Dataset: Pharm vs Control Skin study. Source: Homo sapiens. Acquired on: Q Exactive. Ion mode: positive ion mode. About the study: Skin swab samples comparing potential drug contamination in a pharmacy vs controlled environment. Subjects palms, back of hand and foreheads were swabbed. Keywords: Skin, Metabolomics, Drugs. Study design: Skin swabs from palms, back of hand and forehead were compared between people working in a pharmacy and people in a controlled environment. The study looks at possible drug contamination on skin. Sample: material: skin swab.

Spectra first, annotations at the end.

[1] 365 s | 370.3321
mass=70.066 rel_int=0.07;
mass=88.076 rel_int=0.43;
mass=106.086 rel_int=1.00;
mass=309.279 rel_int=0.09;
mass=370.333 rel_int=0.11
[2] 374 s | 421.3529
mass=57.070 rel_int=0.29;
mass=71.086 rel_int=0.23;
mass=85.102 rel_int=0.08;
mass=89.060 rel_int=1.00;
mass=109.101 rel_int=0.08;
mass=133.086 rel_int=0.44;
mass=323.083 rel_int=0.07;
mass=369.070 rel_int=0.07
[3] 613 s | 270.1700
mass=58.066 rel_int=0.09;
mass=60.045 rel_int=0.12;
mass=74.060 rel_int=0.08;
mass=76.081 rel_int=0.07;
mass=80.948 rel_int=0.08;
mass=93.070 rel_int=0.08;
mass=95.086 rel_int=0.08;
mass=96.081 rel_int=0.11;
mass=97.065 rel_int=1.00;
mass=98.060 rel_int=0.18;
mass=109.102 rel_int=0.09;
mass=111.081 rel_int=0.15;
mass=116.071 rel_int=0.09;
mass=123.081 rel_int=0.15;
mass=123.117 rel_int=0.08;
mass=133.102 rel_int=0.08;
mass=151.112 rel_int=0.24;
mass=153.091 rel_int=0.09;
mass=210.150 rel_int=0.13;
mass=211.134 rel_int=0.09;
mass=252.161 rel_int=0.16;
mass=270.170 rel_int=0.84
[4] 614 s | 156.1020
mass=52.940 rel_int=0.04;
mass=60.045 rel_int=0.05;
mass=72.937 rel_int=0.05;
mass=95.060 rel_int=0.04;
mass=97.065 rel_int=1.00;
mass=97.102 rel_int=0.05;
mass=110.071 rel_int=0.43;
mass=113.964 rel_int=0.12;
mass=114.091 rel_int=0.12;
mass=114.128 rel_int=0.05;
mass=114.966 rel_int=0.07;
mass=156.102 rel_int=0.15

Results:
1 (370.3321): Tentative: FA 18:1 amide of diethanolamine (C22H43NO3, [M+H]+).
Peak assignments: 70.066 = C4H8N+; 88.076 = C4H10NO+; 106.086 = C4H12NO2+; 309.279 = C20H37O2+ loss of C2H7NO; 370.333 = C22H44NO3+ (precursor)
2 (421.3529): Ion C23H49O6+, likely [M+H]+ of C23H48O6; structure open. Class: Organooxygen compounds.
Structure candidates for C23H48O6 [M+H]+, most likely first: 2-[2-[2-[2-(2-tridecoxyethoxy)ethoxy]ethoxy]ethoxy]ethanol, CCCCCCCCCCCCCOCCOCCOCCOCCOCCO, p=48%; not listed, p=52%
Peak assignments: 57.070 = C4H9+; 71.086 = C5H11+; 85.102 = C6H13+; 109.101 = C8H13+
3 (270.1700): Ion formula C14H24NO4+; adduct and structure open. (p = 0.97).
Peak assignments: 58.066 = C3H8N+; 60.045 = C2H6NO+; 74.060 = C3H8NO+; 93.070 = C7H9+; 95.086 = C7H11+; 96.081 = C6H10N+; 97.065 = C6H9O+; 98.060 = C5H8NO+; 109.102 = C8H13+; 111.081 = C7H11O+; 116.071 = C5H10NO2+; 123.081 = C8H11O+; 123.117 = C9H15+; 133.102 = C10H13+; 151.112 = C10H15O+; 153.091 = C9H13O2+; 210.150 = C12H20NO2+ loss of C2H4O2; 211.134 = C12H19O3+ loss of C2H5NO; 252.161 = C14H22NO3+ loss of H2O; 270.170 = C14H24NO4+ (precursor)
4 (156.1020): Ion formula C8H14NO2+; adduct and structure open. (p = 1.00).
Structure candidates for C8H13NO2 [M+H]+, most likely first: N-acetylhex-2-enamide, CCCC=CC(=O)NC(C)=O, p=42%; N-acetyl-2-methylpent-2-enamide, CCC=C(C)C(=O)NC(C)=O, p=3%; not listed, p=55%
Peak assignments: 60.045 = C2H6NO+ loss of C6H8O; 97.065 = C6H9O+ loss of C2H5NO; 97.102 = C7H13+ loss of CHNO2; 114.091 = C6H12NO+ loss of C2H2O; 156.102 = C8H14NO2+ (precursor)
